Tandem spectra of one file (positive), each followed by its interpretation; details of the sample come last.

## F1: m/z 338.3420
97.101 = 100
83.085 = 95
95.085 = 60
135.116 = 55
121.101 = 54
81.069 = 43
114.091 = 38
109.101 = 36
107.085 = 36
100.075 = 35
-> Composition C22H44NO+; not identified further. Estimated probability 1.00. Retention 1034 s.
Fragment ions: m/z 135.116 C10H15+; m/z 121.101 C9H13+; m/z 114.091 C6H12NO+; m/z 109.101 C8H13+; m/z 107.085 C8H11+; m/z 100.075 C5H10NO+; m/z 97.101 C7H13+; m/z 95.085 C7H11+; m/z 83.085 C6H11+; m/z 81.069 C6H9+

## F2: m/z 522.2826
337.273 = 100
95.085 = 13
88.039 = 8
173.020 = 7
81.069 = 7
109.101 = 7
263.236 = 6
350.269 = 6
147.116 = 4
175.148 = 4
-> Composition C24H45NO9P+; not identified further. Estimated probability 1.00. Retention 1054 s.
Fragment ions: m/z 337.273 C21H37O3+ (loss of C3H8NO6P); m/z 263.236 C18H31O+; m/z 175.148 C13H19+; m/z 173.020 C3H10O6P+; m/z 147.116 C11H15+; m/z 109.101 C8H13+; m/z 95.085 C7H11+; m/z 88.039 C3H6NO2+; m/z 81.069 C6H9+

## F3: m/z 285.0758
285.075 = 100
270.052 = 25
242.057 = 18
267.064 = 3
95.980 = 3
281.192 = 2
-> C16H13O5+; most likely C16H12O5 as [M+H]+. No structure assigned. Estimated probability 0.83. Retention 1020 s.
Structure candidates for C16H12O5 [M+H]+, most likely first: Physcion, COc1cc(O)c2c(c1)C(=O)c1cc(C)cc(O)c1C2=O 0.10; other 0.90
Fragment ions: m/z 285.075 C16H13O5+ (precursor); m/z 270.052 C15H10O5+•; m/z 267.064 C16H11O4+ (loss of H2O); m/z 242.057 C14H10O4+•

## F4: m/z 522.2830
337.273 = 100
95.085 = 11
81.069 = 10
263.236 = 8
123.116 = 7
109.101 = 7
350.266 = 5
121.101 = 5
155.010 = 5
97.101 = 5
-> Composition C24H45NO9P+; not identified further. Estimated probability 1.00. Retention 1051 s.
Fragment ions: m/z 350.266 C21H36NO3+ (loss of C3H9O6P); m/z 337.273 C21H37O3+ (loss of C3H8NO6P); m/z 263.236 C18H31O+; m/z 155.010 C3H8O5P+; m/z 123.116 C9H15+; m/z 121.101 C9H13+; m/z 109.101 C8H13+; m/z 97.101 C7H13+; m/z 95.085 C7H11+; m/z 81.069 C6H9+

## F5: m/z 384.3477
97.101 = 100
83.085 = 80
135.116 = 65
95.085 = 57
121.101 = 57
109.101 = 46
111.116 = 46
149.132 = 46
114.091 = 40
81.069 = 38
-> C23H46NO3+; most likely C23H45NO3 as [M+H]+. No structure assigned. Estimated probability 0.97. Retention 1030 s.
Structure candidates for C23H45NO3 [M+H]+, most likely first: 23-amino-23-oxotricosanoic acid, NC(=O)CCCCCCCCCCCCCCCCCCCCCC(=O)O 0.13; other 0.87
Fragment ions: m/z 149.132 C11H17+; m/z 135.116 C10H15+; m/z 121.101 C9H13+; m/z 114.091 C6H12NO+; m/z 111.116 C8H15+; m/z 109.101 C8H13+; m/z 97.101 C7H13+; m/z 95.085 C7H11+; m/z 83.085 C6H11+; m/z 81.069 C6H9+

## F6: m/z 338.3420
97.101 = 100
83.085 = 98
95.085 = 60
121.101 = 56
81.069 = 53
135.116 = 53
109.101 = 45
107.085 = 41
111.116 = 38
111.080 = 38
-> Composition C22H44NO+; not identified further. Estimated probability 1.00. Retention 1013 s.
Fragment ions: m/z 135.116 C10H15+; m/z 121.101 C9H13+; m/z 111.116 C8H15+; m/z 111.080 C7H11O+; m/z 109.101 C8H13+; m/z 107.085 C8H11+; m/z 97.101 C7H13+; m/z 95.085 C7H11+; m/z 83.085 C6H11+; m/z 81.069 C6H9+

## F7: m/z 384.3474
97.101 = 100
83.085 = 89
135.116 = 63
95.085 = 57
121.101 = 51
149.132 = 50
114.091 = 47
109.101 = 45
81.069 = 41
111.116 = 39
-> C23H46NO3+; most likely C23H45NO3 as [M+H]+. No structure assigned. Estimated probability 0.97. Retention 1016 s.
Structure candidates for C23H45NO3 [M+H]+, most likely first: 23-amino-23-oxotricosanoic acid, NC(=O)CCCCCCCCCCCCCCCCCCCCCC(=O)O 0.13; other 0.87
Fragment ions: m/z 149.132 C11H17+; m/z 135.116 C10H15+; m/z 121.101 C9H13+; m/z 114.091 C6H12NO+; m/z 111.116 C8H15+; m/z 109.101 C8H13+; m/z 97.101 C7H13+; m/z 95.085 C7H11+; m/z 83.085 C6H11+; m/z 81.069 C6H9+

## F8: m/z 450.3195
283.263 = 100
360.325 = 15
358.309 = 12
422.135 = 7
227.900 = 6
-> No annotation. Retention 1032 s.

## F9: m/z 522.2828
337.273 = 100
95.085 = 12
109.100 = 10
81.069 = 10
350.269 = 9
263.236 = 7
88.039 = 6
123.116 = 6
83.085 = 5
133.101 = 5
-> Composition C24H45NO9P+; not identified further. Likely class: Glycerophospholipids. Estimated probability 1.00. Retention 1048 s.
Fragment ions: m/z 337.273 C21H37O3+ (loss of C3H8NO6P); m/z 263.236 C18H31O+; m/z 133.101 C10H13+; m/z 123.116 C9H15+; m/z 109.100 C8H13+; m/z 95.085 C7H11+; m/z 88.039 C3H6NO2+; m/z 83.085 C6H11+; m/z 81.069 C6H9+

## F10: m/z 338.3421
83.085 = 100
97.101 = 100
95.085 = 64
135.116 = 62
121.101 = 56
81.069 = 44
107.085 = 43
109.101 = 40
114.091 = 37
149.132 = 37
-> Composition C22H44NO+; not identified further. Estimated probability 1.00. Retention 1020 s.
Fragment ions: m/z 149.132 C11H17+ (loss of C11H27NO); m/z 135.116 C10H15+; m/z 121.101 C9H13+; m/z 114.091 C6H12NO+; m/z 109.101 C8H13+; m/z 107.085 C8H11+; m/z 97.101 C7H13+; m/z 95.085 C7H11+; m/z 83.085 C6H11+; m/z 81.069 C6H9+

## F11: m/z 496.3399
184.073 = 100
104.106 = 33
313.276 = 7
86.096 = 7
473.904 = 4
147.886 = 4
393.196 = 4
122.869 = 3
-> Lipid: LPC 16:0 (C24H50NO7P, [M+H]+). Retention 1032 s.
Fragment ions: m/z 184.073 C5H15NO4P+; m/z 104.106 C5H14NO+; m/z 86.096 C5H12N+

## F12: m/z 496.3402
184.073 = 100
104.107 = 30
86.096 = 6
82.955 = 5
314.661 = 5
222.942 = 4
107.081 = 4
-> [M+H]+ of LPC 16:0, C24H50NO7P (rule-based lipid annotation). Retention 1023 s.
Fragment ions: m/z 184.073 C5H15NO4P+; m/z 104.107 C5H14NO+; m/z 86.096 C5H12N+

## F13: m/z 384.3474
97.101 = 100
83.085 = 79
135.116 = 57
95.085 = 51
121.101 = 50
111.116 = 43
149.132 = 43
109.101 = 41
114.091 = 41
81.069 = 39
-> C23H46NO3+; most likely C23H45NO3 as [M+H]+. No structure assigned. Estimated probability 0.97. Retention 1019 s.
Structure candidates for C23H45NO3 [M+H]+, most likely first: 23-amino-23-oxotricosanoic acid, NC(=O)CCCCCCCCCCCCCCCCCCCCCC(=O)O 0.13; other 0.87
Fragment ions: m/z 149.132 C11H17+; m/z 135.116 C10H15+; m/z 121.101 C9H13+; m/z 114.091 C6H12NO+; m/z 111.116 C8H15+; m/z 109.101 C8H13+; m/z 97.101 C7H13+; m/z 95.085 C7H11+; m/z 83.085 C6H11+; m/z 81.069 C6H9+

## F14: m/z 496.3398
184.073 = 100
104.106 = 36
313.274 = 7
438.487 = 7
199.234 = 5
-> Lipid: LPC 16:0 (C24H50NO7P, [M+H]+). Retention 1020 s.
Fragment ions: m/z 184.073 C5H15NO4P+; m/z 104.106 C5H14NO+

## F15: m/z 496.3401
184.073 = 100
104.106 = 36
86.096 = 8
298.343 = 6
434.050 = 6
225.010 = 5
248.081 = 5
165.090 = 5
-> Level 3: LPC 16:0 | C24H50NO7P | [M+H]+. Retention 1015 s.
Fragment ions: m/z 184.073 C5H15NO4P+; m/z 165.090 C10H13O2+; m/z 104.106 C5H14NO+; m/z 86.096 C5H12N+

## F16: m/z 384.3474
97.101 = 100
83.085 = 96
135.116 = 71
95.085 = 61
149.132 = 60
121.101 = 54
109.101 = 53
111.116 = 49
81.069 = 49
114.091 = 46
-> C23H46NO3+; most likely C23H45NO3 as [M+H]+. No structure assigned. Estimated probability 0.97. Retention 1033 s.
Structure candidates for C23H45NO3 [M+H]+, most likely first: 23-amino-23-oxotricosanoic acid, NC(=O)CCCCCCCCCCCCCCCCCCCCCC(=O)O 0.13; other 0.87
Fragment ions: m/z 149.132 C11H17+; m/z 135.116 C10H15+; m/z 121.101 C9H13+; m/z 114.091 C6H12NO+; m/z 111.116 C8H15+; m/z 109.101 C8H13+; m/z 97.101 C7H13+; m/z 95.085 C7H11+; m/z 83.085 C6H11+; m/z 81.069 C6H9+

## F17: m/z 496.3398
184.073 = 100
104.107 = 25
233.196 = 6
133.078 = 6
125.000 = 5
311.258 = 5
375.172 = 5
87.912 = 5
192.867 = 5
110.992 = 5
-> Lipid: LPC 16:0 (C24H50NO7P, [M+H]+). Retention 1035 s.
Fragment ions: m/z 184.073 C5H15NO4P+; m/z 125.000 C2H6O4P+; m/z 104.107 C5H14NO+

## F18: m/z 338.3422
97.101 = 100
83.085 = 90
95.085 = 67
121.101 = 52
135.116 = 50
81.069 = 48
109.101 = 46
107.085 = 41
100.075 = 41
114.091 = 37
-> Composition C22H44NO+; not identified further. Likely class: Fatty Acyls. Estimated probability 1.00. Retention 1031 s.
Fragment ions: m/z 135.116 C10H15+; m/z 121.101 C9H13+; m/z 114.091 C6H12NO+; m/z 109.101 C8H13+; m/z 107.085 C8H11+; m/z 100.075 C5H10NO+; m/z 97.101 C7H13+; m/z 95.085 C7H11+; m/z 83.085 C6H11+; m/z 81.069 C6H9+

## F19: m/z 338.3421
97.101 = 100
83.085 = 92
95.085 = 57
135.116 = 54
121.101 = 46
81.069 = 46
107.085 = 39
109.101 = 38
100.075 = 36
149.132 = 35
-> Composition C22H44NO+; not identified further. Estimated probability 1.00. Retention 1023 s.
Fragment ions: m/z 149.132 C11H17+ (loss of C11H27NO); m/z 135.116 C10H15+; m/z 121.101 C9H13+; m/z 109.101 C8H13+; m/z 107.085 C8H11+; m/z 100.075 C5H10NO+; m/z 97.101 C7H13+; m/z 95.085 C7H11+; m/z 83.085 C6H11+; m/z 81.069 C6H9+

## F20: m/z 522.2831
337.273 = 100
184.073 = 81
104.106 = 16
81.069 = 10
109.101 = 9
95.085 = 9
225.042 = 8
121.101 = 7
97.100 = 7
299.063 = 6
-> C24H45NO9P+; most likely C24H44NO9P as [M+H]+. No structure assigned. Estimated probability 0.94. Retention 1024 s.
Fragment ions: m/z 184.073 C5H15NO4P+; m/z 121.101 C9H13+; m/z 109.101 C8H13+; m/z 104.106 C5H14NO+; m/z 97.100 C7H13+; m/z 95.085 C7H11+; m/z 81.069 C6H9+

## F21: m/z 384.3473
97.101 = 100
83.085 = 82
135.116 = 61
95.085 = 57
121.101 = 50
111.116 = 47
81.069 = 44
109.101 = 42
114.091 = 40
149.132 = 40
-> C23H46NO3+; most likely C23H45NO3 as [M+H]+. No structure assigned. Likely class: Fatty Acyls. Estimated probability 0.97. Retention 1027 s.
Structure candidates for C23H45NO3 [M+H]+, most likely first: 23-amino-23-oxotricosanoic acid, NC(=O)CCCCCCCCCCCCCCCCCCCCCC(=O)O 0.13; other 0.87
Fragment ions: m/z 149.132 C11H17+; m/z 135.116 C10H15+; m/z 121.101 C9H13+; m/z 114.091 C6H12NO+; m/z 111.116 C8H15+; m/z 109.101 C8H13+; m/z 97.101 C7H13+; m/z 95.085 C7H11+; m/z 83.085 C6H11+; m/z 81.069 C6H9+

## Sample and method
Organism or sample type: Sorghum bicolor
MS platform: Orbitrap Fusion
Preparation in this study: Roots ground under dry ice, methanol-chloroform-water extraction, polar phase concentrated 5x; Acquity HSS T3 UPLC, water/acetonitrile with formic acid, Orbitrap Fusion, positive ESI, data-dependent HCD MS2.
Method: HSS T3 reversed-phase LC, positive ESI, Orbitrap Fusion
Material: root
Strain: accession PI29
Project: Sorghum Root Metabolomics
